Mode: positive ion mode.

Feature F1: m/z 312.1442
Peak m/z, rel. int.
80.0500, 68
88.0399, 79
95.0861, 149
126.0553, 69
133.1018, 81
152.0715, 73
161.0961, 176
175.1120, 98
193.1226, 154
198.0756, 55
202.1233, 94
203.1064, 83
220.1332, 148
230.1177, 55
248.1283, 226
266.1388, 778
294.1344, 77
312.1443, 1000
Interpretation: Ion C15H22NO6+, likely [M+H]+ of C15H21NO6; structure open. Likely class: Carboxylic acids and derivatives. (p = 0.98). Retention 3 s.
Ranked candidates for C15H21NO6 [M+H]+: 0.28 Domoic acid, CC(=CC=CC(C)C(=O)O)C1CNC(C(=O)O)C1CC(=O)O; 0.72 none of these

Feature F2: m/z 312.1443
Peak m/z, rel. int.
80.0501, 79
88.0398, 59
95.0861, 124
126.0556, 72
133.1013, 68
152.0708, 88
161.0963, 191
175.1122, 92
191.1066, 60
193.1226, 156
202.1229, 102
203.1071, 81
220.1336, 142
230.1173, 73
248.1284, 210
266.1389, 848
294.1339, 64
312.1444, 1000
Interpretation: Peaks explained: 266.1389 C14H20NO4+, 248.1284 C14H18NO3+, 193.1226 C12H17O2+, 161.0963 C11H13O+. Ion C15H22NO6+, likely [M+H]+ of C15H21NO6; structure open. Likely class: Carboxylic acids and derivatives. (p = 0.98). Retention 8 s.
Ranked candidates for C15H21NO6 [M+H]+: 0.28 Domoic acid, CC(=CC=CC(C)C(=O)O)C1CNC(C(=O)O)C1CC(=O)O; 0.72 none of these

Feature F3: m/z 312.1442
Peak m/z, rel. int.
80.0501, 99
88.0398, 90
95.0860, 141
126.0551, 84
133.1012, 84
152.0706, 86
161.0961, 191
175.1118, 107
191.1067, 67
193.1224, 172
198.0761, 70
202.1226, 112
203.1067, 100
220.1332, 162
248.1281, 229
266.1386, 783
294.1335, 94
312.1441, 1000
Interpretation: The ion is C15H22NO6+. Likely class: Carboxylic acids and derivatives. (p = 1.00). Retention 243 s.

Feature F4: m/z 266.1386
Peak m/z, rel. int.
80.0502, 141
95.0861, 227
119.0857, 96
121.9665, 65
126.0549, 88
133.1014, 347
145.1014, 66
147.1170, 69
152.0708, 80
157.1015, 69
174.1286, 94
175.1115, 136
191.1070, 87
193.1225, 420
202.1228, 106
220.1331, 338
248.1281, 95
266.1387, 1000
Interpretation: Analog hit: 3-Pyrrolidineacetic acid, 2-carboxy-4-[(1Z,3E,5R)-5-carboxy-1-methyl-1,3-hexadien-1-yl]-, (2S,3S,4S)- | CC(=CC=CC(C)C(=O)O)C1CNC(C(=O)O)C1CC(=O)O | [M+H]+ | delta -46.0055 | -CH2O2. Ion C14H20NO4+, neutral C14H19NO4. The formula is firmer than the structure. May be an in-source fragment of F3. Retention 244 s.

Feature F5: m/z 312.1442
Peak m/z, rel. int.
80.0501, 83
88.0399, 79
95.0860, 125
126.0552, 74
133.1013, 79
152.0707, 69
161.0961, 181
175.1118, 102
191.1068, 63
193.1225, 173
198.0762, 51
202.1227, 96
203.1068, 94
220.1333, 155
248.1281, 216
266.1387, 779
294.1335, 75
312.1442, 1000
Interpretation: Ion C15H22NO6+, likely [M+H]+ of C15H21NO6; structure open. Likely class: Carboxylic acids and derivatives. (p = 0.98). Retention 254 s.
Ranked candidates for C15H21NO6 [M+H]+: 0.33 Domoic acid, CC(=CC=CC(C)C(=O)O)C1CNC(C(=O)O)C1CC(=O)O; 0.67 none of these

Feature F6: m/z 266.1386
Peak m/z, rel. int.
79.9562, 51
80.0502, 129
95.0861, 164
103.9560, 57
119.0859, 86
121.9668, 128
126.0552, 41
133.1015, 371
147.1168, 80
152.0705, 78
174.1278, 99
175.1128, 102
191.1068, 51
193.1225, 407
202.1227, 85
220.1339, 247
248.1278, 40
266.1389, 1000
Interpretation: The ion is C14H20NO4+. (p = 0.99) Possibly an in-source product of F5. Retention 255 s.

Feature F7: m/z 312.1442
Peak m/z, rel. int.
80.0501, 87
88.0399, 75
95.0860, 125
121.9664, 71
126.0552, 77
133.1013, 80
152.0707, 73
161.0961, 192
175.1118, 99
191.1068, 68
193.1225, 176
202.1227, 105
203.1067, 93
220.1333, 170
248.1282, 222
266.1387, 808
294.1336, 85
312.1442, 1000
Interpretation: Assigned ions: 266.1387 C14H20NO4+, 248.1282 C14H18NO3+, 193.1225 C12H17O2+, 161.0961 C11H13O+. Ion C15H22NO6+, likely [M+H]+ of C15H21NO6; structure open. Likely class: Carboxylic acids and derivatives. (p = 0.98). Retention 259 s.
Ranked candidates for C15H21NO6 [M+H]+: 0.33 Domoic acid, CC(=CC=CC(C)C(=O)O)C1CNC(C(=O)O)C1CC(=O)O; 0.67 none of these

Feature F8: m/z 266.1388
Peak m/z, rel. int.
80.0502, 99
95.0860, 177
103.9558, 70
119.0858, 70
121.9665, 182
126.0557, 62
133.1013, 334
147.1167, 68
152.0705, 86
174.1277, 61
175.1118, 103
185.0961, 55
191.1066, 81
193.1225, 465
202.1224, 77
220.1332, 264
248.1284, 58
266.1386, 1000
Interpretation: The ion is C14H20NO4+. (p = 0.99). Retention 260 s.

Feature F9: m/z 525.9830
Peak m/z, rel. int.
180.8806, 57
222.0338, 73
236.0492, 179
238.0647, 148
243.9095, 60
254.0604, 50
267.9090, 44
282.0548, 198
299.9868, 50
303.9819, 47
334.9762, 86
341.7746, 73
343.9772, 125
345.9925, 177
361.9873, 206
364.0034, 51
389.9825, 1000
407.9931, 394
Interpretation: No confident match or formula. Retention 261 s.

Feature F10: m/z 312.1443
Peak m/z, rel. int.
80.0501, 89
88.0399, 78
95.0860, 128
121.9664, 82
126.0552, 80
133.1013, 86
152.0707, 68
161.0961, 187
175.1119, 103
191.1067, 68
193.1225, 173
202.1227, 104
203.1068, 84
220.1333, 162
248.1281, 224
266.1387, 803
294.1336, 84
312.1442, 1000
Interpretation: Ion C15H22NO6+, likely [M+H]+ of C15H21NO6; structure open. Likely class: Carboxylic acids and derivatives. (p = 0.98). Retention 265 s.
Ranked candidates for C15H21NO6 [M+H]+: 0.33 Domoic acid, CC(=CC=CC(C)C(=O)O)C1CNC(C(=O)O)C1CC(=O)O; 0.67 none of these

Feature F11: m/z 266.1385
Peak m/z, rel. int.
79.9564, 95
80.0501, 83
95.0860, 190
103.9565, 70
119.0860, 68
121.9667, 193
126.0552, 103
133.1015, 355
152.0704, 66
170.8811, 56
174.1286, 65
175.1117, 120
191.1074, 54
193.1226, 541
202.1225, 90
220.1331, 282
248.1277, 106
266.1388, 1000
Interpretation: Fragments: 220.1331 C13H18NO2+, 193.1226 C12H17O2+, 133.1015 C10H13+. The ion is C14H20NO4+. (p = 0.99). Retention 265 s.

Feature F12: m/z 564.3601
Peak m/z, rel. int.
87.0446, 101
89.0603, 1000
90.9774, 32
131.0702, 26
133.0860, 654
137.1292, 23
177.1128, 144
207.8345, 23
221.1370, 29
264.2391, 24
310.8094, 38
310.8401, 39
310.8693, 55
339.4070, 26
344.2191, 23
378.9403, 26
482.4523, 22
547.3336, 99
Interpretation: Peaks explained: 133.0860 C6H13O3+, 89.0603 C4H9O2+. C24H50O13, [M+NH4]+: dodecaethylene glycol or an isomer (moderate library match). C(COCCOCCOCCOCCOCCOCCOCCO)OCCOCCOCCOCCO. (Organic oxygen compounds / Organooxygen compounds). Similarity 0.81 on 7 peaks. Retention 289 s.

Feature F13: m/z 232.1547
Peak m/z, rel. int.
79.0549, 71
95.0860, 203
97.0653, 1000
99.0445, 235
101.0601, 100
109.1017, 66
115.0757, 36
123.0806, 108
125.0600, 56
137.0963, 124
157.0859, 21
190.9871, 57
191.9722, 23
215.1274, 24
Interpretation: The ion is C11H22NO4+. (p = 1.00). Retention 352 s.

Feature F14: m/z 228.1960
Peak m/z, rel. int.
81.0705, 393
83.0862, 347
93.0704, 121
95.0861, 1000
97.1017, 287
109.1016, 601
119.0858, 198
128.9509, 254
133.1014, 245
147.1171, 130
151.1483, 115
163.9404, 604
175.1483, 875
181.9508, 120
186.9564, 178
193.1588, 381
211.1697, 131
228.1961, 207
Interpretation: The ion is C13H26NO2+. Likely class: Fatty Acyls. (p = 1.00). Retention 427 s.

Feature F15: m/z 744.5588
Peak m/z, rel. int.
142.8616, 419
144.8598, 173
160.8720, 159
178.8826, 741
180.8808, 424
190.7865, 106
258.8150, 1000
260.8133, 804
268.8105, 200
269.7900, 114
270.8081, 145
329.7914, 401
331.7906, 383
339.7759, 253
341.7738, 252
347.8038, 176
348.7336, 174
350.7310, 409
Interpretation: No annotation. Retention 597 s.

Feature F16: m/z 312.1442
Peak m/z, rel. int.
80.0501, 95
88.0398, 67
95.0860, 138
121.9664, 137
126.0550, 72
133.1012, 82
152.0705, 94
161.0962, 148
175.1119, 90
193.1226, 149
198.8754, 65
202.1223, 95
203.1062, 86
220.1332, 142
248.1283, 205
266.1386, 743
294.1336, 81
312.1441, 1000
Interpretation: Peaks explained: 266.1386 C14H20NO4+, 248.1283 C14H18NO3+, 220.1332 C13H18NO2+, 193.1226 C12H17O2+, 161.0962 C11H13O+, 95.0860 C7H11+. Ion C15H22NO6+, likely [M+H]+ of C15H21NO6; structure open. (p = 0.97). Retention 696 s.
Ranked candidates for C15H21NO6 [M+H]+: 0.28 Domoic acid, CC(=CC=CC(C)C(=O)O)C1CNC(C(=O)O)C1CC(=O)O; 0.72 none of these

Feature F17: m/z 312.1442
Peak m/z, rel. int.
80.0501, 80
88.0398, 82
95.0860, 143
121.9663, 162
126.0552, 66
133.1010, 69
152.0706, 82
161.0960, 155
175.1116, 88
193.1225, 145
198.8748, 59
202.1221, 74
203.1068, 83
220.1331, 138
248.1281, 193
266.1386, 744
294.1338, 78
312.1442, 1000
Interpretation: Ion C15H22NO6+, likely [M+H]+ of C15H21NO6; structure open. Likely class: Carboxylic acids and derivatives. (p = 0.97). Retention 702 s.
Ranked candidates for C15H21NO6 [M+H]+: 0.28 Domoic acid, CC(=CC=CC(C)C(=O)O)C1CNC(C(=O)O)C1CC(=O)O; 0.72 none of these

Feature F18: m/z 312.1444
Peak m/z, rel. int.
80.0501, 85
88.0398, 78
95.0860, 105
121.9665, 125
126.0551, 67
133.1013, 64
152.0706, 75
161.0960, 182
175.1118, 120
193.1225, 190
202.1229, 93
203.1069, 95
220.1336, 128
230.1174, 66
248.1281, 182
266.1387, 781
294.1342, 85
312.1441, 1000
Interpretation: Peaks explained: 266.1387 C14H20NO4+, 193.1225 C12H17O2+, 161.0960 C11H13O+. Ion C15H22NO6+, likely [M+H]+ of C15H21NO6; structure open. Likely class: Carboxylic acids and derivatives. (p = 0.97). Retention 709 s.
Ranked candidates for C15H21NO6 [M+H]+: 0.28 Domoic acid, CC(=CC=CC(C)C(=O)O)C1CNC(C(=O)O)C1CC(=O)O; 0.72 none of these

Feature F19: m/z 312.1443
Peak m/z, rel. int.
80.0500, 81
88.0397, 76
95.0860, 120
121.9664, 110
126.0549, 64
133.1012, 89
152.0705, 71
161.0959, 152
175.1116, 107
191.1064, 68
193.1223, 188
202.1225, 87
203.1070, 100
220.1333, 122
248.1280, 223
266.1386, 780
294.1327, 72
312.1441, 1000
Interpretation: Ion C15H22NO6+, likely [M+H]+ of C15H21NO6; structure open. Likely class: Carboxylic acids and derivatives. (p = 0.97). Retention 714 s.
Ranked candidates for C15H21NO6 [M+H]+: 0.28 Domoic acid, CC(=CC=CC(C)C(=O)O)C1CNC(C(=O)O)C1CC(=O)O; 0.72 none of these

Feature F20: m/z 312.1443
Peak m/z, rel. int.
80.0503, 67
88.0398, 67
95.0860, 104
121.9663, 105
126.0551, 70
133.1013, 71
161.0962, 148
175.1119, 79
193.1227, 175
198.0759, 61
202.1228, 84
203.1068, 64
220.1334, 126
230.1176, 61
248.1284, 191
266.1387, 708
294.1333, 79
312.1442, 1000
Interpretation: Ion C15H22NO6+, likely [M+H]+ of C15H21NO6; structure open. Likely class: Carboxylic acids and derivatives. (p = 0.97). Retention 719 s.
Ranked candidates for C15H21NO6 [M+H]+: 0.28 Domoic acid, CC(=CC=CC(C)C(=O)O)C1CNC(C(=O)O)C1CC(=O)O; 0.72 none of these

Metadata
Acquired on: Q Exactive
Material: domoic acid standard
Run type: standard
Project: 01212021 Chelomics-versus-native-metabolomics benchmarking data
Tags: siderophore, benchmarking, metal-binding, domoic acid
